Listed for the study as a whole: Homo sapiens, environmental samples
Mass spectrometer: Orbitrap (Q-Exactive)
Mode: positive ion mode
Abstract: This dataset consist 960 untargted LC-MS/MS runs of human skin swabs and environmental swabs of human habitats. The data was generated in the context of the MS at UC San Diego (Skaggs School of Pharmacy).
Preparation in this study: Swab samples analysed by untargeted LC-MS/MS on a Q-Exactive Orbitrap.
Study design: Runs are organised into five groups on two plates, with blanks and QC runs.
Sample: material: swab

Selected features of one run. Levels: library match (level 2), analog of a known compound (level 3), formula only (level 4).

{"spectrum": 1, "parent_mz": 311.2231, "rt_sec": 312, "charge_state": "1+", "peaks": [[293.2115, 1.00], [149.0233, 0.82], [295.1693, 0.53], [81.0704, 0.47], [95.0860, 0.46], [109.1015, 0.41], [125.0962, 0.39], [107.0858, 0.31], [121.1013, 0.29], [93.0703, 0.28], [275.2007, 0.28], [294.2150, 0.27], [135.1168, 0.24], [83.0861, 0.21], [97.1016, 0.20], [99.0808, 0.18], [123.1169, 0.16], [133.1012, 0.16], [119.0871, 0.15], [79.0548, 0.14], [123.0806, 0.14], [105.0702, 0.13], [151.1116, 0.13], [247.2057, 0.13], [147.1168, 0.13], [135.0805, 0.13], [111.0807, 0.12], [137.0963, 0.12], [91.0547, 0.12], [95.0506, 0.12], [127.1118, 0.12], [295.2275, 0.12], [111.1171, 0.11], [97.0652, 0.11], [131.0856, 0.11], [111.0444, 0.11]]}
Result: Ion formula C18H31O4+; adduct and structure open.
Peaks:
- 79.0548 = C6H7+
- 81.0704 = C6H9+
- 83.0861 = C6H11+
- 91.0547 = C7H7+
- 93.0703 = C7H9+
- 95.0860 = C7H11+
- 97.0652 = C6H9O+
- 97.1016 = C7H13+
- 99.0808 = C6H11O+
- 105.0702 = C8H9+
- 107.0858 = C8H11+
- 109.1015 = C8H13+
- 111.0444 = C6H7O2+
- 111.0807 = C7H11O+
- 111.1171 = C8H15+
- 123.1169 = C9H15+
- 127.1118 = C8H15O+
- 131.0856 = C10H11+
- 135.1168 = C10H15+
- 137.0963 = C9H13O+
- 147.1168 = C11H15+
- 151.1116 = C10H15O+
- 247.2057 = C17H27O+
- 275.2007 = C18H27O2+
- 293.2115 = C18H29O3+

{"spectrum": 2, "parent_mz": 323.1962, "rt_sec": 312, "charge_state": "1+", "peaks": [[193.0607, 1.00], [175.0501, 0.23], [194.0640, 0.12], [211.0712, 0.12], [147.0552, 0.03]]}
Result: Ion C17H27N2O4+, likely [M+H]+ of C17H26N2O4; structure open. Class: Benzene and substituted derivatives.
Peaks:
- 175.0501 = C9H7N2O2+
- 193.0607 = C9H9N2O3+
- 211.0712 = C9H11N2O4+
Chance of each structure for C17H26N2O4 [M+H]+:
- butyl N-[3-(butoxycarbonylamino)-4-methylphenyl]carbamate, CCCCOC(=O)Nc1ccc(C)c(NC(=O)OCCCC)c1, p=6%
- Cc1ccc(NC(=O)OCC(C)C)cc1NC(=O)OCC(C)C, p=5%
- something else, p=89%

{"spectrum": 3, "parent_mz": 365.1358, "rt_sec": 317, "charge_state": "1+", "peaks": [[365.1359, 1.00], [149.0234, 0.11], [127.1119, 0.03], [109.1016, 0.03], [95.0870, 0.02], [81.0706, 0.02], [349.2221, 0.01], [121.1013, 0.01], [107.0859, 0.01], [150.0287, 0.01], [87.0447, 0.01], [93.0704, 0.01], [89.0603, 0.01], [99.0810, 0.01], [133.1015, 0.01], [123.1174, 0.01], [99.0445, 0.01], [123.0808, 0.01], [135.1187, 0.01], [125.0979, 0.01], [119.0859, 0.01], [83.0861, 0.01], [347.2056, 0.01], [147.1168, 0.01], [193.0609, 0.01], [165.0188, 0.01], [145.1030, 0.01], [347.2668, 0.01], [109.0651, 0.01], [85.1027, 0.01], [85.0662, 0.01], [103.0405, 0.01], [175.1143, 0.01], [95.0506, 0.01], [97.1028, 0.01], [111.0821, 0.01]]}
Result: Ion C20H22NaO5+, likely [M+Na]+ of C20H22O5; structure open.
Peaks:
- 81.0706 = C6H9+
- 83.0861 = C6H11+
- 87.0447 = C4H7O2+
- 93.0704 = C7H9+
- 99.0445 = C5H7O2+
- 99.0810 = C6H11O+
- 107.0859 = C8H11+
- 109.0651 = C7H9O+
- 109.1016 = C8H13+
- 119.0859 = C9H11+
- 123.1174 = C9H15+
- 127.1119 = C8H15O+
- 147.1168 = C11H15+
- 149.0234 = C8H5O3+
- 165.0188 = C8H5O4+
- 365.1359 = C20H22NaO5+ (precursor)

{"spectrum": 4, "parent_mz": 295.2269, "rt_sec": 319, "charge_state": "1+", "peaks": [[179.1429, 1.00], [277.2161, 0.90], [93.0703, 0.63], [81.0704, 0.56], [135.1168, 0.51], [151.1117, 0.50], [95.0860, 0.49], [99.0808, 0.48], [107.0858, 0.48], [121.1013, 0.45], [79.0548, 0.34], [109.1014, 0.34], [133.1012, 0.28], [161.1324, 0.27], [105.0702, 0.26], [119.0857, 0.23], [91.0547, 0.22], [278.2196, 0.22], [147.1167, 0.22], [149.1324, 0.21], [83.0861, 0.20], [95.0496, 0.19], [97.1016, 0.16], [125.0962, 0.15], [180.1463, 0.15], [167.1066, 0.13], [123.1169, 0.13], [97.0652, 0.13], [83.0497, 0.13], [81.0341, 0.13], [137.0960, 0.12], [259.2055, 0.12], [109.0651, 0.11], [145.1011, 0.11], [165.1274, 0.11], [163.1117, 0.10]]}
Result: Ion C18H31O3+, likely [M+H]+ of C18H30O3; structure open.
Peaks:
- 79.0548 = C6H7+
- 81.0341 = C5H5O+
- 81.0704 = C6H9+
- 83.0497 = C5H7O+
- 83.0861 = C6H11+
- 91.0547 = C7H7+
- 93.0703 = C7H9+
- 95.0496 = C6H7O+
- 95.0860 = C7H11+
- 97.0652 = C6H9O+
- 97.1016 = C7H13+
- 99.0808 = C6H11O+
- 105.0702 = C8H9+
- 107.0858 = C8H11+
- 109.0651 = C7H9O+
- 109.1014 = C8H13+
- 119.0857 = C9H11+
- 123.1169 = C9H15+
- 135.1168 = C10H15+
- 137.0960 = C9H13O+
- 145.1011 = C11H13+
- 147.1167 = C11H15+
- 149.1324 = C11H17+
- 151.1117 = C10H15O+
- 161.1324 = C12H17+
- 163.1117 = C11H15O+
- 165.1274 = C11H17O+
- 167.1066 = C10H15O2+
- 179.1429 = C12H19O+
- 259.2055 = C18H27O+
- 277.2161 = C18H29O2+

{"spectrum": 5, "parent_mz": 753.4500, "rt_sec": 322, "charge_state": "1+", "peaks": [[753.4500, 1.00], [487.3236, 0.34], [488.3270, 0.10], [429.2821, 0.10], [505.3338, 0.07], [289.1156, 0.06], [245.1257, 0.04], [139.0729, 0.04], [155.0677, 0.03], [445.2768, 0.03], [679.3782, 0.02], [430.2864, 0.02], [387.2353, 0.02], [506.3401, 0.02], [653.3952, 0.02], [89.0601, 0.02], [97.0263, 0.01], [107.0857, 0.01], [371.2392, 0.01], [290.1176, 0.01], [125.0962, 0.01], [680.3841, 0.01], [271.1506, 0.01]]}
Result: Unassigned.

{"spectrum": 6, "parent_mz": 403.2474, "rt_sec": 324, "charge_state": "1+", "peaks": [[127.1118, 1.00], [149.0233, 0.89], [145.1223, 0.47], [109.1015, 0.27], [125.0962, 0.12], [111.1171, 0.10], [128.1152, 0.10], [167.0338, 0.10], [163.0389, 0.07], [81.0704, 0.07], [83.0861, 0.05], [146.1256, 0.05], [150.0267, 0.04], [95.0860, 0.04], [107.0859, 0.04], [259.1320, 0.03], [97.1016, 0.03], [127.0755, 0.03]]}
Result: Formula C24H34O5 ([M+H]+), rings plus double bonds: 8. No structure assigned.
Peaks:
- 81.0704 = C6H9+
- 83.0861 = C6H11+
- 95.0860 = C7H11+
- 107.0859 = C8H11+
- 109.1015 = C8H13+
- 111.1171 = C8H15+
- 127.1118 = C8H15O+
- 145.1223 = C8H17O2+
- 149.0233 = C8H5O3+
- 163.0389 = C9H7O3+
- 167.0338 = C8H7O4+

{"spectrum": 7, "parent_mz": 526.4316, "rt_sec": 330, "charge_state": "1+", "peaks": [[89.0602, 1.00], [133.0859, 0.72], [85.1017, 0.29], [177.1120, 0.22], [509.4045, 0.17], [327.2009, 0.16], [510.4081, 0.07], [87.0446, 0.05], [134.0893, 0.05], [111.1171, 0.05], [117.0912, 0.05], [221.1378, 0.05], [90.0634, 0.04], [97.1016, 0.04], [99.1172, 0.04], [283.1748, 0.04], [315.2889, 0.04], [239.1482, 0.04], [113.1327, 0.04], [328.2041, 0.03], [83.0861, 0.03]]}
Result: Ion C27H60NO8+, likely [M+NH4]+ of C27H56O8; structure open. Class: Organooxygen compounds.
Peaks:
- 85.1017 = C6H13+
- 87.0446 = C4H7O2+
- 97.1016 = C7H13+
- 99.1172 = C7H15+
- 111.1171 = C8H15+
- 117.0912 = C6H13O2+
- 327.2009 = C14H31O8+
- 509.4045 = C27H57O8+
Chance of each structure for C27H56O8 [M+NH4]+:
- CCCCCCCCCCCCCOCCOCCOCCOCCOCCOCCOCCO, p=19%
- CCCCCCCCCCCC(C)OCCOCCOCCOCCOCCOCCOCCO (in silico), p=10%
- something else, p=71%

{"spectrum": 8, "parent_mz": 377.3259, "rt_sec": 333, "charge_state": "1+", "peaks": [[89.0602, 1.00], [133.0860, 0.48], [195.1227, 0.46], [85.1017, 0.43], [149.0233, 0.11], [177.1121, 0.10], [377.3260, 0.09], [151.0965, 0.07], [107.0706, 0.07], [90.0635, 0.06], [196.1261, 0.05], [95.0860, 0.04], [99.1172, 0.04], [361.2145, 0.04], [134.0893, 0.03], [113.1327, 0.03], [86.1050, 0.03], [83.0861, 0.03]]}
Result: Ion formula C21H45O5+; adduct and structure open. Class: Organooxygen compounds.
Peaks:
- 85.1017 = C6H13+
- 107.0706 = C4H11O3+
- 151.0965 = C6H15O4+
- 195.1227 = C8H19O5+
- 377.3260 = C21H45O5+ (precursor)

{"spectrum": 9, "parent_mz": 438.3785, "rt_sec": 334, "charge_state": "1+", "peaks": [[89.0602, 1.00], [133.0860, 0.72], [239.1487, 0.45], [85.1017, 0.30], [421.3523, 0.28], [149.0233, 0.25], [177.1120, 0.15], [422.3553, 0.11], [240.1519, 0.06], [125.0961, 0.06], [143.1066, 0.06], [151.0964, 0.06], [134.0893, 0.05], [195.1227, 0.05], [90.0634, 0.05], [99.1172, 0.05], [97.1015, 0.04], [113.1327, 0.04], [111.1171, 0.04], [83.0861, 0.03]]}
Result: Ion C23H52NO6+, likely [M+NH4]+ of C23H48O6; structure open. Class: Organooxygen compounds.
Peaks:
- 85.1017 = C6H13+
- 97.1015 = C7H13+
- 99.1172 = C7H15+
- 143.1066 = C8H15O2+
- 151.0964 = C6H15O4+
- 195.1227 = C8H19O5+
- 239.1487 = C10H23O6+
- 421.3523 = C23H49O6+
Chance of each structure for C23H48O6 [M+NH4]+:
- 2-[2-[2-[2-(2-tridecoxyethoxy)ethoxy]ethoxy]ethoxy]ethanol, CCCCCCCCCCCCCOCCOCCOCCOCCOCCO, p=30%
- something else, p=70%

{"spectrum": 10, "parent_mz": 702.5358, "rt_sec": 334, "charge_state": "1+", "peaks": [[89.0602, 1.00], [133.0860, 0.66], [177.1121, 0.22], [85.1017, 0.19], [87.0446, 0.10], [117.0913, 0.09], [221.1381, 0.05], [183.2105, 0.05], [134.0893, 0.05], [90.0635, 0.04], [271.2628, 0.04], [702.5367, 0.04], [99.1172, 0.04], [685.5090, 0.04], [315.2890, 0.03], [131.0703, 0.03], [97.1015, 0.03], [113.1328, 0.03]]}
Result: Ion C35H76NO12+, likely [M+NH4]+ of C35H72O12; structure open. Class: Organooxygen compounds.
Peaks:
- 85.1017 = C6H13+
- 87.0446 = C4H7O2+
- 89.0602 = C4H9O2+
- 117.0913 = C6H13O2+
- 177.1121 = C8H17O4+
- 183.2105 = C13H27+
- 221.1381 = C10H21O5+
- 702.5367 = C35H76NO12+ (precursor)
Chance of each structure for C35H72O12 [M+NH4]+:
- CCCCCCCCCCCCCOCCOCCOCCOCCOCCOCCOCCOCCOCCOCCOCCO, p=30%
- CC(C)CCCCCCCCCCOCCOCCOCCOCCOCCOCCOCCOCCOCCOCCOCCO, p=8%
- something else, p=62%

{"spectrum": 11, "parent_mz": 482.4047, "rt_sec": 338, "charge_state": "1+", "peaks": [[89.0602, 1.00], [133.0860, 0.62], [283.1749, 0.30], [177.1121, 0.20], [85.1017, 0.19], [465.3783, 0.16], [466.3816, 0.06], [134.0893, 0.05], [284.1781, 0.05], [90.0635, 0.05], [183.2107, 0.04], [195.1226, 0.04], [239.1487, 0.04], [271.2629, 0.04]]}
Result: Ion C25H56NO7+, likely [M+NH4]+ of C25H52O7; structure open. Class: Organooxygen compounds.
Peaks:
- 85.1017 = C6H13+
- 183.2107 = C13H27+
- 195.1226 = C8H19O5+
- 283.1749 = C12H27O7+
- 465.3783 = C25H53O7+
Chance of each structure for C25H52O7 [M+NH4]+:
- CCCCCCCCCCCCCOCCOCCOCCOCCOCCOCCO, p=30%
- CC(C)CCCCCCCCCCOCCOCCOCCOCCOCCOCCO, p=12%
- something else, p=58%

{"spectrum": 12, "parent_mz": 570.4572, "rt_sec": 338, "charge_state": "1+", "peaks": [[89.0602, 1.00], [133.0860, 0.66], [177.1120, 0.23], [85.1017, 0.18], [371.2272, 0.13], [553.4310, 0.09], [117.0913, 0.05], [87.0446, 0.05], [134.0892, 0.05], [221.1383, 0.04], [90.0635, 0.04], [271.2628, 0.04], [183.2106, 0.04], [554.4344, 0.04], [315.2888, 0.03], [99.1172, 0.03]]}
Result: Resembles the [M+NH4]+ spectrum of Polidocanol (CCCCCCCCCCCCOCCOCCOCCOCCOCCOCCOCCOCCOCCO, m/z 600.4681); the precursor differs by -CH2O. That gives C29H60O9 ([M+NH4]+). Treat the relationship as a lead only.
Peaks:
- 85.1017 = C6H13+
- 87.0446 = C4H7O2+
- 89.0602 = C4H9O2+
- 99.1172 = C7H15+
- 117.0913 = C6H13O2+
- 177.1120 = C8H17O4+
- 183.2106 = C13H27+
- 221.1383 = C10H21O5+
- 271.2628 = C17H35O2+
- 371.2272 = C16H35O9+
- 553.4310 = C29H61O9+

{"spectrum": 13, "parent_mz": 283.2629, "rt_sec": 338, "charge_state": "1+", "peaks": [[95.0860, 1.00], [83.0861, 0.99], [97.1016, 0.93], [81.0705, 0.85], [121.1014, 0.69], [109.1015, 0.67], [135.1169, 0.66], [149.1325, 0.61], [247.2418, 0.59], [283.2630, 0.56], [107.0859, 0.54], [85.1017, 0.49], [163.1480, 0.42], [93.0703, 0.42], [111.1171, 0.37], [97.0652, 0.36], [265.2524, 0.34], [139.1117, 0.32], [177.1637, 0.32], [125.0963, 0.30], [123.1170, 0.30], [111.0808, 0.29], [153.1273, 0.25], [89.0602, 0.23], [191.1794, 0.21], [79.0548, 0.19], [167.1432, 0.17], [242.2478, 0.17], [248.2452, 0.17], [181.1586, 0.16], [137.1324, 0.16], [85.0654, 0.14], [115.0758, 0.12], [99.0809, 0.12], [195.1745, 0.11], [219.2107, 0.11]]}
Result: Level 3: C18H34O2 | [M+H]+ | FA 18:1 or isomer. The chain is known only by its carbons and double bonds. (fatty acid).
Peaks:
- 79.0548 = C6H7+
- 81.0705 = C6H9+
- 83.0861 = C6H11+
- 85.0654 = C5H9O+
- 85.1017 = C6H13+
- 93.0703 = C7H9+
- 95.0860 = C7H11+
- 97.0652 = C6H9O+
- 97.1016 = C7H13+
- 99.0809 = C6H11O+
- 107.0859 = C8H11+
- 109.1015 = C8H13+
- 111.0808 = C7H11O+
- 111.1171 = C8H15+
- 123.1170 = C9H15+
- 135.1169 = C10H15+
- 137.1324 = C10H17+
- 139.1117 = C9H15O+
- 149.1325 = C11H17+
- 167.1432 = C11H19O+
- 219.2107 = C16H27+
- 247.2418 = C18H31+
- 265.2524 = C18H33O+
- 283.2630 = C18H35O2+ (precursor)

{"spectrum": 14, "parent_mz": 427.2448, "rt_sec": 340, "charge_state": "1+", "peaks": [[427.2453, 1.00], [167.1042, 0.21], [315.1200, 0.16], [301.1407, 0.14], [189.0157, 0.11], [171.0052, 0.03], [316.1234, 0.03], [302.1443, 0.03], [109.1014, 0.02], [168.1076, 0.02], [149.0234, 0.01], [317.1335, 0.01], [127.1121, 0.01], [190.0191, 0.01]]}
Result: Ion C24H36NaO5+, likely [M+Na]+ of C24H36O5; structure open. Class: Benzene and substituted derivatives.
Peaks:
- 109.1014 = C8H13+
- 127.1121 = C8H15O+
- 149.0234 = C8H5O3+
- 167.1042 = C8H16NaO2+
- 189.0157 = C8H6NaO4+
- 301.1407 = C16H22NaO4+
- 315.1200 = C16H20NaO5+
- 427.2453 = C24H36NaO5+ (precursor)
Chance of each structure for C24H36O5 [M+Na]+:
- CCCCC(CC)COC(=O)c1ccccc1C(=O)OCC(CC)CCC(C)=O (in silico), p=8%
- 2-O-octanoyl 1-O-octyl benzene-1,2-dicarboxylate, CCCCCCCCOC(=O)c1ccccc1C(=O)OC(=O)CCCCCCC, p=5%
- something else, p=87%

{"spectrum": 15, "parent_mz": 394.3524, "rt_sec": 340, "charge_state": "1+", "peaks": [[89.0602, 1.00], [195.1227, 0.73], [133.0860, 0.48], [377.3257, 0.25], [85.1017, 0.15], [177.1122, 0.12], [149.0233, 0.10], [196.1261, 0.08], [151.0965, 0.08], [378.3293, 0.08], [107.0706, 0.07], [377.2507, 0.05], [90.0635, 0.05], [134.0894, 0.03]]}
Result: Ion C21H48NO5+, likely [M+NH4]+ of C21H44O5; structure open. Class: Organooxygen compounds.
Peaks:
- 85.1017 = C6H13+
- 107.0706 = C4H11O3+
- 151.0965 = C6H15O4+
- 195.1227 = C8H19O5+
- 377.3257 = C21H45O5+
Chance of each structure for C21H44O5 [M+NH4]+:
- 2-[2-[2-(2-tridecoxyethoxy)ethoxy]ethoxy]ethanol, CCCCCCCCCCCCCOCCOCCOCCOCCO, p=30%
- 2-[2-[2-[2-(11-methyldodecoxy)ethoxy]ethoxy]ethoxy]ethanol, CC(C)CCCCCCCCCCOCCOCCOCCOCCO, p=5%
- something else, p=65%

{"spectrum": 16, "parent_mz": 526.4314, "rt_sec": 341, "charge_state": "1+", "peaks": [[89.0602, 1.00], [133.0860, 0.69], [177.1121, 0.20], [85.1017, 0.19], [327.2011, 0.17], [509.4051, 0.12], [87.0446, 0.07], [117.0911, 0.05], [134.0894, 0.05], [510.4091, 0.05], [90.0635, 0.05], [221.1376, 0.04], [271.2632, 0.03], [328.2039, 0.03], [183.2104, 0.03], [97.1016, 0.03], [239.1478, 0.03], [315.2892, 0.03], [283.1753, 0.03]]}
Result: Ion C27H60NO8+, likely [M+NH4]+ of C27H56O8; structure open. Class: Organooxygen compounds.
Peaks:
- 85.1017 = C6H13+
- 87.0446 = C4H7O2+
- 117.0911 = C6H13O2+
- 327.2011 = C14H31O8+
- 509.4051 = C27H57O8+
Chance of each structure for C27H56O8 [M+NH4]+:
- CCCCCCCCCCCCCOCCOCCOCCOCCOCCOCCOCCO, p=19%
- CCCCCCCCCCCC(C)OCCOCCOCCOCCOCCOCCOCCO (in silico), p=10%
- something else, p=71%

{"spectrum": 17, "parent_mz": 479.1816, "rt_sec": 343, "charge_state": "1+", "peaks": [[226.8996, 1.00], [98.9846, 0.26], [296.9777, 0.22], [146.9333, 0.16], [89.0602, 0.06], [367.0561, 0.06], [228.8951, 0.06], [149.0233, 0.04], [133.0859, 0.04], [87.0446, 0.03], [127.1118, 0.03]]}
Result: Unknown.

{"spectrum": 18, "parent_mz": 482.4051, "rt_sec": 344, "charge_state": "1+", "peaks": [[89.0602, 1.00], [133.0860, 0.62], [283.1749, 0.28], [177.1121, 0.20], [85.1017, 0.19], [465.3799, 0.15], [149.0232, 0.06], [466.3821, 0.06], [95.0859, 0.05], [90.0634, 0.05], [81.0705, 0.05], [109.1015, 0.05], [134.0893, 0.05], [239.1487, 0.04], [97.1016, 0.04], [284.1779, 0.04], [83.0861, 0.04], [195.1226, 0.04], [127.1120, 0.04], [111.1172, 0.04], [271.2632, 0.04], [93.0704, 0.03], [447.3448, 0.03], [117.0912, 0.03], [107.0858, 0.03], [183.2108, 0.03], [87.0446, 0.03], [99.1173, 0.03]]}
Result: Ion C25H56NO7+, likely [M+NH4]+ of C25H52O7; structure open. Class: Organooxygen compounds.
Peaks:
- 81.0705 = C6H9+
- 85.1017 = C6H13+
- 95.0859 = C7H11+
- 109.1015 = C8H13+
- 239.1487 = C10H23O6+
- 283.1749 = C12H27O7+
- 465.3799 = C25H53O7+
Chance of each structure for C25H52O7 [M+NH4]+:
- CCCCCCCCCCCCCOCCOCCOCCOCCOCCOCCO, p=30%
- CC(C)CCCCCCCCCCOCCOCCOCCOCCOCCOCCO, p=12%
- something else, p=58%
